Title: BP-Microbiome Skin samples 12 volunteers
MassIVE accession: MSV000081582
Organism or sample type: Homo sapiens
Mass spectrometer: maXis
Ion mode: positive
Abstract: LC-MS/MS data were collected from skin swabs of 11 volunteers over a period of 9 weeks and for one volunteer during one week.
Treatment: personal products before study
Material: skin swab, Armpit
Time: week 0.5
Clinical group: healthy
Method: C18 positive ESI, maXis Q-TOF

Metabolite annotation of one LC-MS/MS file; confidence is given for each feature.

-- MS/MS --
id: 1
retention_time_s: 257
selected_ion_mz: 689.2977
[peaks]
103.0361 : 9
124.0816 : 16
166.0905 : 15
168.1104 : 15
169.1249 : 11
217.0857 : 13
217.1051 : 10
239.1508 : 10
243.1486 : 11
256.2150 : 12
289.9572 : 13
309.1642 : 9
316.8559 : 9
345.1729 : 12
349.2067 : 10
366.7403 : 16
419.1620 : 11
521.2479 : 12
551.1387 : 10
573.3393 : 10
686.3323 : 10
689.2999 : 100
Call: No confident match or formula.

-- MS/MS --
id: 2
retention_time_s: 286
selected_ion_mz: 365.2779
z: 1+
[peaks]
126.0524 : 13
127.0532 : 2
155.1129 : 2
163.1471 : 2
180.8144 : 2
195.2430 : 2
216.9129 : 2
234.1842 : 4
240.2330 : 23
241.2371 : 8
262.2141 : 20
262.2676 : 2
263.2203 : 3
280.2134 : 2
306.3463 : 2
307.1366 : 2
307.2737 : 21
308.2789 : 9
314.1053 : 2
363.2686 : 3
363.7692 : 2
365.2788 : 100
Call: [M+Na]+ of C19H38N2O3: Lauramidopropyl betaine, CCCCCCCCCCCC(=O)NCCC[N+](C)(C)CC(=O)[O-], or an isomer much like it. Likely class: Carboxylic acids and derivatives. Confidence 0.91.
Ranked candidates for C19H38N2O3 [M+Na]+: Lauramidopropyl betaine, CCCCCCCCCCCC(=O)NCCC[N+](C)(C)CC(=O)[O-] (0.91); none of these (0.09)
Peaks: 365.2788 C19H38N2NaO3+ precursor; 240.2330 C15H30NO+; 234.1842 C13H25NNaO+; 163.1471 C12H19+; 126.0524 C4H9NNaO2+

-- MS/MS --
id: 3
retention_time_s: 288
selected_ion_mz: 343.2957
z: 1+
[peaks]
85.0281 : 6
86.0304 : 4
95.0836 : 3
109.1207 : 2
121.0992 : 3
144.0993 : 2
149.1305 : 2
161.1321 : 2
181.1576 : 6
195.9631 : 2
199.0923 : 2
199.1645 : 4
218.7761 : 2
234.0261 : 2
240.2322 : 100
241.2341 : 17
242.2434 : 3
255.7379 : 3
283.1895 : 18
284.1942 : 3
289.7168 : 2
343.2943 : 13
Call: The ion is C19H39N2O3+. Likely class: Carboxylic acids and derivatives. Confidence 1.00.
Peaks: 343.2943 C19H39N2O3+ precursor; 240.2322 C15H30NO+; 181.1576 C12H21O+; 85.0281 C4H5O2+

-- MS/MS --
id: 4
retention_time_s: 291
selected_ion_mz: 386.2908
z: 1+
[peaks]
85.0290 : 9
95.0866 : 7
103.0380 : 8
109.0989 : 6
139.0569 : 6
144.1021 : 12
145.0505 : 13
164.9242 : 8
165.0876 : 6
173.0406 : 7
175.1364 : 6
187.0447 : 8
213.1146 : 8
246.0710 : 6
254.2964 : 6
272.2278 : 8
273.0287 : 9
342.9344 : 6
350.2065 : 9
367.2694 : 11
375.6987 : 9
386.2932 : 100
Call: CAR 14:1;O, C21H39NO5, [M+H]+; acylcarnitine by its class-specific fragments.
Peaks: 386.2932 C21H40NO5+ precursor; 145.0505 C6H9O4+; 144.1021 C7H14NO2+; 103.0380 C4H7O3+; 95.0866 C7H11+; 85.0290 C4H5O2+

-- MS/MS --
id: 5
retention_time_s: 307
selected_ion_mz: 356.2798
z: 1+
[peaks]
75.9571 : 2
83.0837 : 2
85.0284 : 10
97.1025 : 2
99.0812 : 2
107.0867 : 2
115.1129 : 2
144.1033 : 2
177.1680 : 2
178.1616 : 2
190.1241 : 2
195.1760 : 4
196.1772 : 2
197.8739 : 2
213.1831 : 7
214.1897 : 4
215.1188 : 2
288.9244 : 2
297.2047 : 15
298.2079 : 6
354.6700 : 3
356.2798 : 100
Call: Fragments are those of a acylcarnitine. Mass fits CAR 13:1, C20H37NO4, as [M+H]+. The chain is known only by its carbons and double bonds.
Peaks: 356.2798 C20H38NO4+ precursor; 297.2047 C17H29O4+ (loss of C3H9N); 213.1831 C13H25O2+; 190.1241 C12H16NO+; 115.1129 C7H15O+; 107.0867 C8H11+; 99.0812 C6H11O+; 97.1025 C7H13+; 85.0284 C4H5O2+

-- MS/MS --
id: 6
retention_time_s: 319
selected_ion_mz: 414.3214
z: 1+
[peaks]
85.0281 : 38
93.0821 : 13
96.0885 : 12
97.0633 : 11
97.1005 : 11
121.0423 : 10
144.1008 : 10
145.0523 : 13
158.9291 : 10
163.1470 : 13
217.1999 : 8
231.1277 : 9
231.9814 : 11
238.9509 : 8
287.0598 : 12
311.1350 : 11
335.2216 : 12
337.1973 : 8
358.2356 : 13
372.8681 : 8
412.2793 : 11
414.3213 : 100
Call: acylcarnitine; CAR 16:1;O; C23H43NO5; [M+H]+.
Peaks: 414.3213 C23H44NO5+ precursor; 163.1470 C12H19+; 144.1008 C7H14NO2+; 97.1005 C7H13+; 97.0633 C6H9O+; 85.0281 C4H5O2+

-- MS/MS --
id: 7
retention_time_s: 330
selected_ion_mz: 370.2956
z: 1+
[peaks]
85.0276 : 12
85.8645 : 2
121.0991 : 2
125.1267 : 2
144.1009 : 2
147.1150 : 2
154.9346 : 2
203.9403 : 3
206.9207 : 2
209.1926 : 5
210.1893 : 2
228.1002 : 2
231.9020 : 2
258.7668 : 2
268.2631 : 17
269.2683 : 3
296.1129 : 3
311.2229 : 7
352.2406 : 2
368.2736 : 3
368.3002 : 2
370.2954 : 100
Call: Lipid: CAR 14:1 (C21H39NO4, [M+H]+). The chain is known only by its carbons and double bonds.
Peaks: 370.2954 C21H40NO4+ precursor; 311.2229 C18H31O4+ (loss of C3H9N); 268.2631 C17H34NO+; 144.1009 C7H14NO2+; 85.0276 C4H5O2+

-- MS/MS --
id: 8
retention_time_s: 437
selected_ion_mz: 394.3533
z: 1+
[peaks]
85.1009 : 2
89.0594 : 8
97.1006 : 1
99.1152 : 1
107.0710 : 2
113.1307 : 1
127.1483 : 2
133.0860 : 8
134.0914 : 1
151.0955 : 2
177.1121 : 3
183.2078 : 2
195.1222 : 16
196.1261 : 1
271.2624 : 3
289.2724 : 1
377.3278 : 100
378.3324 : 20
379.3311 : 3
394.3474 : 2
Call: Likely formula C21H44O5 ([M+NH4]+, ion C21H48NO5+). Likely class: Organooxygen compounds. Confidence 0.90.
Ranked candidates for C21H44O5 [M+NH4]+: 2-[2-[2-(2-tridecoxyethoxy)ethoxy]ethoxy]ethanol, CCCCCCCCCCCCCOCCOCCOCCOCCO (0.25); 2-[2-[2-[2-(11-methyldodecoxy)ethoxy]ethoxy]ethoxy]ethanol, CC(C)CCCCCCCCCCOCCOCCOCCOCCO (0.03); none of these (0.72)
Peaks: 377.3278 C21H45O5+ (loss of NH3); 195.1222 C8H19O5+

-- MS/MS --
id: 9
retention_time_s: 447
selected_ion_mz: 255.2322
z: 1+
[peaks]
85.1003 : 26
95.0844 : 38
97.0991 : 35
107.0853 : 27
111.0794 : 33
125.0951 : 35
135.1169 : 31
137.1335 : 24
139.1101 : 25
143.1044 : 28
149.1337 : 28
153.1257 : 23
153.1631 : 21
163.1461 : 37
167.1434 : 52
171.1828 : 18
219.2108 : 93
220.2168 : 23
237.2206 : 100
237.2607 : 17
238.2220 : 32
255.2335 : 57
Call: The ion is C16H31O2+. Confidence 1.00.
Peaks: 255.2335 C16H31O2+ precursor; 237.2206 C16H29O+ (loss of H2O); 219.2108 C16H27+ (loss of 2 H2O); 167.1434 C11H19O+ (loss of C5H12O); 153.1631 C11H21+; 139.1101 C9H15O+; 137.1335 C10H17+; 135.1169 C10H15+; 125.0951 C8H13O+; 111.0794 C7H11O+; 107.0853 C8H11+; 95.0844 C7H11+; 85.1003 C6H13+
